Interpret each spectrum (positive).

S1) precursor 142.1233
79.056 Th, 22 "C6H7+ (loss of C2H9NO)";
81.073 Th, 23;
82.066 Th, 14 "C5H8N+ (loss of C3H8O)";
83.049 Th, 15 "C5H7O+ (loss of C3H9N)";
83.087 Th, 100 "C6H11+ (loss of C2H5NO)";
86.060 Th, 10 "C4H8NO+ (loss of C4H8)";
91.054 Th, 6;
95.065 Th, 8;
95.079 Th, 6;
97.101 Th, 57 "C7H13+ (loss of CH3NO)";
98.104 Th, 12;
100.074 Th, 9 "C5H10NO+ (loss of C3H6)";
100.110 Th, 48;
107.086 Th, 15 "C8H11+ (loss of H2O + NH3)";
109.064 Th, 10;
116.051 Th, 10;
125.095 Th, 58 "C8H13O+ (loss of NH3)";
126.100 Th, 3;
142.123 Th, 97 "C8H16NO+ (precursor)"
-> The ion is C8H16NO+. Estimated probability 1.00. Elutes at 149 s.

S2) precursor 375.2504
79.054 Th, 20 "C6H7+";
81.069 Th, 12 "C6H9+";
83.049 Th, 5 "C5H7O+";
83.086 Th, 50 "C6H11+";
84.087 Th, 3;
86.060 Th, 12 "C4H8NO+";
86.097 Th, 5 "C5H12N+";
93.071 Th, 6 "C7H9+";
97.101 Th, 41 "C7H13+";
100.076 Th, 7 "C5H10NO+";
100.111 Th, 8 "C6H14N+";
107.085 Th, 25 "C8H11+";
109.101 Th, 4 "C8H13+";
124.113 Th, 16 "C8H14N+";
125.096 Th, 39 "C8H13O+";
135.080 Th, 14 "C9H11O+";
142.123 Th, 31 "C8H16NO+";
152.107 Th, 22 "C9H14NO+";
153.091 Th, 16 "C9H13O2+";
170.118 Th, 100 "C9H16NO2+";
171.120 Th, 9;
188.129 Th, 8 "C9H18NO3+ (loss of C9H17NO3)"
-> The ion is C18H35N2O6+. Likely class: Fatty Acyls. Estimated probability 0.93. Elutes at 149 s.

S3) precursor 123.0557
78.033 Th, 19 "C5H4N+ (loss of CH3NO)";
79.054 Th, 6;
80.050 Th, 80 "C5H6N+ (loss of HNCO)";
81.070 Th, 4;
82.065 Th, 4;
83.071 Th, 3;
95.060 Th, 2;
96.045 Th, 12 "C5H6NO+ (loss of HCN)";
105.043 Th, 4 "C6H5N2+ (loss of H2O)";
106.030 Th, 4 "C6H4NO+ (loss of NH3)";
123.055 Th, 100 "C6H7N2O+ (precursor)"
-> The ion is C6H7N2O+. Likely class: Pyridines and derivatives. Estimated probability 1.00. Elutes at 149 s.

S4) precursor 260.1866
79.022 Th, 3;
81.033 Th, 3;
81.068 Th, 5 "C6H9+ (loss of C7H17NO4)";
85.028 Th, 100 "C4H5O2+ (loss of C9H21NO2)";
86.095 Th, 11 "C5H12N+ (loss of C8H14O4)";
91.053 Th, 3;
93.070 Th, 11 "C7H9+ (loss of C6H17NO4)";
106.039 Th, 4;
109.065 Th, 3;
109.101 Th, 5 "C8H13+ (loss of C5H13NO4)";
117.091 Th, 4;
128.085 Th, 4;
130.063 Th, 3;
135.107 Th, 3;
139.101 Th, 4;
171.116 Th, 5 "C13H15+ (loss of H11NO4)";
189.124 Th, 5;
196.173 Th, 6;
201.113 Th, 6 "C10H17O4+ (loss of C3H9N)";
206.125 Th, 3;
224.171 Th, 4;
260.185 Th, 23 "C13H26NO4+ (precursor)"
-> The ion is C13H26NO4+. Likely class: Fatty Acyls. Estimated probability 0.98. Elutes at 151 s.

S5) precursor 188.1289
79.054 Th, 84 "C6H7+ (loss of C3H11NO3)";
81.070 Th, 36 "C6H9+ (loss of C3H9NO3)";
83.049 Th, 13 "C5H7O+ (loss of C4H11NO2)";
83.085 Th, 87 "C6H11+ (loss of C3H7NO3)";
86.059 Th, 15 "C4H8NO+ (loss of C5H10O2)";
91.055 Th, 26 "C7H7+ (loss of C2H11NO3)";
93.069 Th, 13 "C7H9+ (loss of C2H9NO3)";
97.102 Th, 50 "C7H13+ (loss of C2H5NO3)";
98.097 Th, 10 "C6H12N+ (loss of C3H6O3)";
100.076 Th, 12 "C5H10NO+ (loss of C4H8O2)";
100.111 Th, 16 "C6H14N+ (loss of C3H4O3)";
107.085 Th, 54 "C8H11+ (loss of CH7NO3)";
109.090 Th, 10;
117.072 Th, 15;
124.111 Th, 44 "C8H14N+ (loss of CH2O2 + H2O)";
125.097 Th, 100 "C8H13O+ (loss of CH5NO2)";
135.079 Th, 26 "C9H11O+ (loss of 2 H2O + NH3)";
142.124 Th, 36 "C8H16NO+ (loss of CH2O2)";
152.107 Th, 22 "C9H14NO+ (loss of 2 H2O)";
153.093 Th, 12;
170.118 Th, 60 "C9H16NO2+ (loss of H2O)";
171.103 Th, 11 "C9H15O3+ (loss of NH3)"
-> C9H18NO3+; most likely C9H17NO3 as [M+H]+. No structure assigned. Likely class: Fatty Acyls. Estimated probability 0.96. Elutes at 151 s.
Possible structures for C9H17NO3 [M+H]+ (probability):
- 9-amino-9-oxononanoic acid, NC(=O)CCCCCCCC(=O)O (19%)
- not listed (81%)

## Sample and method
Instrument: maXis
Preparation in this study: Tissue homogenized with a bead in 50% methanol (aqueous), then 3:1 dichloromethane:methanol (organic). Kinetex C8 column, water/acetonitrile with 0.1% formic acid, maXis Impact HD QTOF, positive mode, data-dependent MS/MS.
Run type: pooled QC
Method: aqueous extract
Dataset: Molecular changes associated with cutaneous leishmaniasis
